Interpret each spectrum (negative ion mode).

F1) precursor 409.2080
59.0138 100 C2H3O2-
61.9883 4
71.0138 22 C3H3O2-
73.0294 5 C3H5O2-
85.0296 7 C4H5O2-
89.0245 20 C3H5O3-
101.0245 16 C4H5O3-
113.0244 10 C5H5O3-
119.0350 10 C4H7O4-
161.0459 11 C6H9O5-
179.0563 9 C6H11O6-
277.1293 22 C12H21O7-
349.1859 8
409.2110 6 C18H33O10- (precursor)
ID: The ion is C18H33O10-. Estimated probability 0.99. CE 27.5.

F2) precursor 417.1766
59.0138 9 C2H3O2-
60.9930 4 CHO3-
67.0189 9 C4H3O-
69.0345 3 C4H5O-
71.0137 6 C3H3O2-
87.0087 15 C3H3O3-
93.0345 69 C6H5O-
111.0452 11 C6H7O2-
139.1127 4 C9H15O-
155.0351 4 C7H7O4-
173.0454 27 C7H9O5-
183.1026 5 C10H15O3-
191.0563 10 C7H11O6-
243.1236 7 C12H19O5-
417.1762 100 C19H29O10- (precursor)
ID: Ion C19H29O10-, likely [M-H]- of C19H30O10; structure open. Estimated probability 0.91. CE 27.5.

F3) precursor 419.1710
61.9883 13
108.0217 5
109.0296 100 C6H5O2-
189.1284 13 C13H17O-
205.1237 5 C13H17O2-
233.1181 10 C14H17O3-
265.1444 22 C15H21O4-
309.1347 13 C16H21O6-
387.1424 6
419.1707 28 C22H27O8- (precursor)
ID: The ion is C22H27O8-. Estimated probability 0.95. CE 27.5.
